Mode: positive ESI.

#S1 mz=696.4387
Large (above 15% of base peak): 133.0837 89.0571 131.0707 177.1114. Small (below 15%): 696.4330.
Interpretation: The ion is C30H66NO16+. Observed at 226 s.
Annotated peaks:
133.0837 C6H13O3+
177.1114 C8H17O4+
696.4330 precursor

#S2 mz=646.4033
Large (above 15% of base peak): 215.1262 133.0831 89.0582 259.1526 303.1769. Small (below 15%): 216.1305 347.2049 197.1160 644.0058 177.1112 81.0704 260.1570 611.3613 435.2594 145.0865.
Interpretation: Ion C29H60NO14+, likely [M+NH4]+ of C29H56O14; structure open. Observed at 276 s.
Ranked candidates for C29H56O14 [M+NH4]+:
0.16 O=C(O)CCCCCCCC(=O)OCCOCCOCCOCCOCCOCCOCCOCCOCCOCCO (in silico)
0.84 something else
Annotated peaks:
89.0582 C4H9O2+
133.0831 C6H13O3+
177.1112 C8H17O4+
197.1160 C11H17O3+
215.1262 C11H19O4+
259.1526 C13H23O5+
303.1769 C15H27O6+
611.3613 C29H55O13+ loss of H2O + NH3

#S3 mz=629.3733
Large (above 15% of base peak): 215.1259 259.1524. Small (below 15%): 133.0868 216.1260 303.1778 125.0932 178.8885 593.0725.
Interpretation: Ion C29H57O14+, likely [M+H]+ of C29H56O14; structure open. Observed at 276 s.
Ranked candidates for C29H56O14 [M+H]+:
0.14 O=C(O)CCCCCCCC(=O)OCCOCCOCCOCCOCCOCCOCCOCCOCCOCCO (in silico)
0.03 O=C(CCCCCCCC(=O)OCCOCCOCCOCCOCCO)OCCOCCOCCOCCOCCO (in silico)
0.03 O=C(CCCCCCCC(=O)OCCOCCOCCOCCOCCOCCO)OCCOCCOCCOCCO (in silico)
0.80 something else
Annotated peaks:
125.0932 C8H13O+
215.1259 C11H19O4+
259.1524 C13H23O5+
303.1778 C15H27O6+

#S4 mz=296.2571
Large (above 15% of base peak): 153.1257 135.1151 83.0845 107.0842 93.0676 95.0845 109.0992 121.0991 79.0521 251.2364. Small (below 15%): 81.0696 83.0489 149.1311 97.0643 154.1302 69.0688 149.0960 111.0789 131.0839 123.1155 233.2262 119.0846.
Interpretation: The ion is C18H34NO2+. Observed at 400 s.
Annotated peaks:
69.0688 C5H9+
79.0521 C6H7+
81.0696 C6H9+
83.0489 C5H7O+
83.0845 C6H11+
93.0676 C7H9+
95.0845 C7H11+
97.0643 C6H9O+
107.0842 C8H11+
109.0992 C8H13+
111.0789 C7H11O+
119.0846 C9H11+
121.0991 C9H13+
123.1155 C9H15+
131.0839 C10H11+
135.1151 C10H15+
149.1311 C11H17+
153.1257 C10H17O+

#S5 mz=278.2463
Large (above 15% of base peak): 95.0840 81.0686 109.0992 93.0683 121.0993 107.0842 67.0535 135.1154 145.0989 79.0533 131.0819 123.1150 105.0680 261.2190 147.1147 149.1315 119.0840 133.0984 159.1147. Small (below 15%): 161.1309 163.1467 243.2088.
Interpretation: The ion is C18H32NO+. Observed at 430 s.
Annotated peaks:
67.0535 C5H7+
79.0533 C6H7+
81.0686 C6H9+
93.0683 C7H9+
95.0840 C7H11+
105.0680 C8H9+
107.0842 C8H11+
109.0992 C8H13+
119.0840 C9H11+
121.0993 C9H13+
123.1150 C9H15+
133.0984 C10H13+
135.1154 C10H15+
145.0989 C11H13+
147.1147 C11H15+
149.1315 C11H17+
161.1309 C12H17+
163.1467 C12H19+
243.2088 C18H27+ loss of H2O + NH3
261.2190 C18H29O+ loss of NH3

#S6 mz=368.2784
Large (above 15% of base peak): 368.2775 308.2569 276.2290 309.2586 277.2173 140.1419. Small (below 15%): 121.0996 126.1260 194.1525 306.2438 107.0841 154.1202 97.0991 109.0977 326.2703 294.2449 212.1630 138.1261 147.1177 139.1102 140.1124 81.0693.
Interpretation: The ion is C21H38NO4+. Observed at 432 s.
Annotated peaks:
81.0693 C6H9+
97.0991 C7H13+
107.0841 C8H11+
121.0996 C9H13+
126.1260 C8H16N+
138.1261 C9H16N+
139.1102 C9H15O+
140.1419 C9H18N+
154.1202 C9H16NO+
194.1525 C12H20NO+
212.1630 C12H22NO2+
276.2290 C18H30NO+ loss of C3H8O3
308.2569 C19H34NO2+ loss of C2H4O2
368.2775 precursor

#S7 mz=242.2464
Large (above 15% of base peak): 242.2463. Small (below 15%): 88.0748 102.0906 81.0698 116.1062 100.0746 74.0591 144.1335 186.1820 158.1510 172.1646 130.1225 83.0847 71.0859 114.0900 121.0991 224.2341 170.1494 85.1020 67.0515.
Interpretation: Ion C15H32NO+, likely [M+H]+ of C15H31NO; structure open. Observed at 445 s.
Annotated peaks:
71.0859 C5H11+
74.0591 C3H8NO+
81.0698 C6H9+
83.0847 C6H11+
88.0748 C4H10NO+
100.0746 C5H10NO+
102.0906 C5H12NO+
114.0900 C6H12NO+
116.1062 C6H14NO+
121.0991 C9H13+
158.1510 C9H20NO+ loss of C6H12
186.1820 C11H24NO+ loss of C4H8
224.2341 C15H30N+ loss of H2O
242.2463 precursor

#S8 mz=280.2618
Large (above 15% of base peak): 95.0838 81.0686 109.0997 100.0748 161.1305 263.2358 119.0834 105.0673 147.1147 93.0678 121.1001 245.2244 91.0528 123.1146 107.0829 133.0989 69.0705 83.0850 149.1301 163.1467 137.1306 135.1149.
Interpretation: The ion is C18H34NO+. Observed at 453 s.
Annotated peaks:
69.0705 C5H9+
81.0686 C6H9+
83.0850 C6H11+
91.0528 C7H7+
93.0678 C7H9+
95.0838 C7H11+
100.0748 C5H10NO+
105.0673 C8H9+
107.0829 C8H11+
109.0997 C8H13+
119.0834 C9H11+
121.1001 C9H13+
123.1146 C9H15+
133.0989 C10H13+
135.1149 C10H15+
137.1306 C10H17+
147.1147 C11H15+
149.1301 C11H17+
163.1467 C12H19+
245.2244 C18H29+ loss of H2O + NH3
263.2358 C18H31O+ loss of NH3

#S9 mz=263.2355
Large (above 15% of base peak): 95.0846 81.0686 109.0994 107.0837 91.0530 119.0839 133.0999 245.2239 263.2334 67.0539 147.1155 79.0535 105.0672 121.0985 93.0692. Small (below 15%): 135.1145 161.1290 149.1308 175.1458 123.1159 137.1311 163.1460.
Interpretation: The ion is C18H31O+. Class: Fatty Acyls. May be an in-source fragment of S8. Observed at 455 s.
Annotated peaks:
67.0539 C5H7+
79.0535 C6H7+
81.0686 C6H9+
91.0530 C7H7+
93.0692 C7H9+
95.0846 C7H11+
105.0672 C8H9+
107.0837 C8H11+
109.0994 C8H13+
119.0839 C9H11+
121.0985 C9H13+
123.1159 C9H15+
133.0999 C10H13+
135.1145 C10H15+
137.1311 C10H17+
147.1155 C11H15+
149.1308 C11H17+
161.1290 C12H17+
163.1460 C12H19+
175.1458 C13H19+ loss of C5H12O
245.2239 C18H29+ loss of H2O
263.2334 precursor

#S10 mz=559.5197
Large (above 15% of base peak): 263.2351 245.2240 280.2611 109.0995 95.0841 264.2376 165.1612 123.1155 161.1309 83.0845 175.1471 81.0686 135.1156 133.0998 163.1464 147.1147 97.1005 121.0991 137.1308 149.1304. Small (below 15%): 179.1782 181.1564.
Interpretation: The ion is C36H67N2O2+. Observed at 455 s.
Annotated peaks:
81.0686 C6H9+
83.0845 C6H11+
95.0841 C7H11+
97.1005 C7H13+
109.0995 C8H13+
121.0991 C9H13+
123.1155 C9H15+
133.0998 C10H13+
135.1156 C10H15+
137.1308 C10H17+
147.1147 C11H15+
149.1304 C11H17+
161.1309 C12H17+
163.1464 C12H19+
165.1612 C12H21+
175.1471 C13H19+
179.1782 C13H23+
181.1564 C12H21O+
245.2240 C18H29+
263.2351 C18H31O+
280.2611 C18H34NO+

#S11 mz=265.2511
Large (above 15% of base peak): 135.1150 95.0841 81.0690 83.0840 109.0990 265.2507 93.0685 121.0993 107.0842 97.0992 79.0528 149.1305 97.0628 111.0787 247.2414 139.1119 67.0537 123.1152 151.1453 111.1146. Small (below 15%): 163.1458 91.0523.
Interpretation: The ion is C18H33O+. Observed at 483 s.
Annotated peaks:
67.0537 C5H7+
79.0528 C6H7+
81.0690 C6H9+
83.0840 C6H11+
91.0523 C7H7+
93.0685 C7H9+
95.0841 C7H11+
97.0628 C6H9O+
97.0992 C7H13+
107.0842 C8H11+
109.0990 C8H13+
111.0787 C7H11O+
111.1146 C8H15+
121.0993 C9H13+
123.1152 C9H15+
135.1150 C10H15+
149.1305 C11H17+
151.1453 C11H19+
163.1458 C12H19+
265.2507 precursor

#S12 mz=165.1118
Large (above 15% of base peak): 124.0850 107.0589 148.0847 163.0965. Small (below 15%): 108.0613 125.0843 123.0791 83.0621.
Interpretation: The ion is C8H13N4+. Observed at 731 s.
Annotated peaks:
107.0589 C6H7N2+ loss of C2H6N2
124.0850 C6H10N3+ loss of C2H3N
148.0847 C8H10N3+ loss of NH3

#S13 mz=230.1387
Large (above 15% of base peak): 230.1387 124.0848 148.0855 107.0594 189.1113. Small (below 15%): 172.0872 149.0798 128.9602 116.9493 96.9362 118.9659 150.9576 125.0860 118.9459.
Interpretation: The ion is C12H16N5+. Class: Diazines. Observed at 737 s.
Annotated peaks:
107.0594 C6H7N2+
124.0848 C6H10N3+
148.0855 C8H10N3+ loss of C4H6N2
149.0798 C7H9N4+ loss of C5H7N
189.1113 C10H13N4+ loss of C2H3N
230.1387 precursor

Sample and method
Source given for the study: Marine Sediment
MS platform: impact
Extract: 50% methanol
Method: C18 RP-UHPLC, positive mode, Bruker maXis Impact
Material: marine reef sediment
Data set: SEED Sediment Samples Dec 2018
